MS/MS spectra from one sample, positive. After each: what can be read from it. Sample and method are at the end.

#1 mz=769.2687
strong (>30%): 203.0529 [C6H12NaO6+] 769.2674 [precursor]
medium (5-30%): 410.1328 [C21H23NaO7+•]
weak (<5%): 81.0544 118.0681 185.0424 [C6H10NaO5+] 201.0371 [C6H10NaO6+] 400.9714 411.1462 [C14H28NaO12+] 559.1873 563.7389 590.5596
Interpretation: C37H46NaO16+; most likely C37H46O16 as [M+Na]+. No structure assigned. Likely class: Lignan glycosides. Eluted at 182 s.

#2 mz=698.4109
strong (>30%): 325.2164 [C22H29O2+] 343.2277 [C22H31O3+] 367.2276 [C24H31O3+] 385.2378 [C24H33O4+]
medium (5-30%): 95.0857 [C7H11+] 137.0964 [C9H13O+] 145.1013 [C11H13+] 147.1165 [C11H15+] 179.1068 [C11H15O2+] 189.1274 [C13H17O+] 307.2054 [C22H27O+] 341.2120 [C22H29O3+] 403.2477 [C24H35O5+] 483.3130
Interpretation: C36H60NO12+; most likely C36H56O12 as [M+NH4]+. No structure assigned. Likely class: Steroids and steroid derivatives. Eluted at 183 s.
Chance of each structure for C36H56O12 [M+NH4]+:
CC(C)(O)C=CC(O)C(C)(O)C1C(O)CC2(C)C3CC=C4C(CC(OC5OC(CO)C(O)C(O)C5O)C(=O)C4(C)C)C3(C)C(=O)CC12C (in silico) 11%
CC1(C)C(=O)C(OC2OC(CO)C(O)C(O)C2O)CC2C1=CCC1C2(C)C(=O)CC2(C)C(C3(C)OC(C(C)(C)O)CC3O)C(O)CC12C 6%
CC(=CC1CC(C)(O)C2C(CC3(C)C4C(O)C=C5C(CC(OC6OC(CO)C(O)C(O)C6O)C(O)C5(C)C)C4(C)C(=O)CC23C)O1)CO 4%
none of these 79%

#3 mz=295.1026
strong (>30%): 85.0286 [C4H5O2+] 97.0284 [C5H5O2+] 115.0390 [C5H7O3+] 127.0391 [C6H7O3+] 133.0496 [C5H9O4+] 145.0499 [C6H9O4+]
medium (5-30%): 87.0442 [C4H7O2+] 109.0287 [C6H5O2+]
weak (<5%): 81.0338 99.0439 103.0395 127.1138 241.0698
Interpretation: Ion formula C11H19O9+; adduct and structure open. Eluted at 183 s.

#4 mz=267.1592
strong (>30%): 81.0701 [C6H9+] 95.0493 [C6H7O+] 105.0702 [C8H9+] 109.1013 [C8H13+] 119.0856 [C9H11+] 121.1012 [C9H13+] 133.1012 [C10H13+] 135.1168 [C10H15+] 267.1599 [precursor]
medium (5-30%): 79.0546 [C6H7+] 93.0701 [C7H9+] 95.0858 [C7H11+] 107.0856 [C8H11+] 249.1485 [C15H21O3+ loss of H2O]
Interpretation: Ion formula C15H23O4+; adduct and structure open. Eluted at 185 s.

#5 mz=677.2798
strong (>30%): 166.0868 [C9H12NO2+] 190.0501 [C10H8NO3+] 204.0655 [C11H10NO3+] 285.1233 [C16H17N2O3+] 303.1341 [C16H19N2O4+] 325.1191 [C18H17N2O4+] 474.1657 [C26H24N3O6+] 627.2452 [C34H35N4O8+ loss of CH6O2]
medium (5-30%): 138.0910 [C8H12NO+] 243.1135 [C14H15N2O2+] 415.1520 [C24H21N3O4+•] 432.1529 [C21H24N2O8+•] 462.1664 [C25H24N3O6+] 609.2318 [C31H35N3O10+•]
Interpretation: C35H41N4O10+; most likely C35H40N4O10 as [M+H]+. No structure assigned. Likely class: Tetrapyrroles and derivatives. Eluted at 187 s.

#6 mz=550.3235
strong (>30%): 81.0701 [C6H9+] 93.0700 [C7H9+] 95.0856 [C7H11+] 105.0700 [C8H9+] 107.0856 [C8H11+] 109.1013 [C8H13+] 111.0805 [C7H11O+] 119.0856 [C9H11+] 121.1013 [C9H13+] 135.1169 [C10H15+] 147.1169 [C11H15+] 203.1796 [C15H23+]
medium (5-30%): 133.1013 [C10H13+] 161.1325 [C12H17+]
Interpretation: C26H48NO11+; most likely C26H44O11 as [M+NH4]+. No structure assigned. Likely class: Prenol lipids. Eluted at 187 s.

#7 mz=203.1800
strong (>30%): 81.0701 [C6H9+] 95.0856 [C7H11+] 105.0700 [C8H9+ loss of C7H14] 109.1012 [C8H13+ loss of C7H10] 112.1121 119.0855 [C9H11+ loss of C6H12] 129.1387 133.1013 [C10H13+ loss of C5H10] 147.1169 [C11H15+ loss of C4H8] 203.1796 [precursor]
medium (5-30%): 93.0701 [C7H9+] 107.0857 [C8H11+ loss of C7H12] 121.1012 [C9H13+ loss of C6H10] 161.1330 [C12H17+ loss of C3H6]
Interpretation: Ion formula C15H23+; adduct and structure open. May be an in-source fragment of scan 6. Eluted at 188 s.

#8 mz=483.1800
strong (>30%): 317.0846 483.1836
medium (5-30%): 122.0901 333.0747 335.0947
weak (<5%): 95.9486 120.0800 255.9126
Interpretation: No annotation. Eluted at 189 s.

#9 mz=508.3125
strong (>30%): 149.1328 [C11H17+] 195.1380 [C12H19O2+] 213.1485 [C12H21O3+] 275.2005 [C18H27O2+]
medium (5-30%): 81.0701 [C6H9+] 85.0286 [C4H5O2+] 93.0699 [C7H9+] 107.0856 [C8H11+] 119.0852 [C9H11+] 133.1012 [C10H13+] 135.1168 [C10H15+] 159.1169 [C12H15+] 257.1896 [C18H25O+] 293.2108
Interpretation: C24H46NO10+; most likely C24H42O10 as [M+NH4]+. No structure assigned. Likely class: Fatty Acyls. Eluted at 190 s.

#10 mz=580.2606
strong (>30%): 85.0287 [C4H5O2+] 93.0699 [C7H9+] 107.0856 [C8H11+] 127.0391 [C6H7O3+] 135.1169 [C10H15+] 145.0499 [C6H9O4+] 580.2668 [precursor]
medium (5-30%): 95.0856 [C7H11+] 97.0285 [C5H5O2+] 105.0182 [C3H5O4+] 109.1011 [C8H13+] 133.1012 [C10H13+] 147.1170 [C11H15+] 203.1798 [C15H23+]
Interpretation: C25H42NO14+; most likely C25H38O14 as [M+NH4]+. No structure assigned. Likely class: Prenol lipids. Eluted at 192 s.

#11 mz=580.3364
strong (>30%): 81.0701 [C6H9+] 85.0285 [C4H5O2+] 95.0854 [C7H11+] 97.0285 [C5H5O2+] 105.0700 [C8H9+] 107.0857 [C8H11+] 109.1012 [C8H13+] 119.0857 [C9H11+] 127.0391 [C6H7O3+] 133.1013 [C10H13+] 145.0497 [C6H9O4+] 147.1168 [C11H15+] 203.1797 [C15H23+]
medium (5-30%): 93.0700 [C7H9+]
Interpretation: C27H50NO12+; most likely C27H46O12 as [M+NH4]+. No structure assigned. Eluted at 194 s.

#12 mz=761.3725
strong (>30%): 761.3725 [precursor]
medium (5-30%): 351.1439 [C18H23O7+] 701.3533
weak (<5%): 99.0932 185.8548 406.4599
Interpretation: C38H58NaO14+; most likely C38H58O14 as [M+Na]+. No structure assigned. Likely class: Steroids and steroid derivatives. Eluted at 194 s.

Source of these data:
Sample origin: Cucumis melo
MS platform: q-exactive
Material: stem
Time: 45 days plant
Treatment: untreated seeds (control)
Dataset: Bacterized plants 2 - control and 3610
Keywords: Bacillus, melon
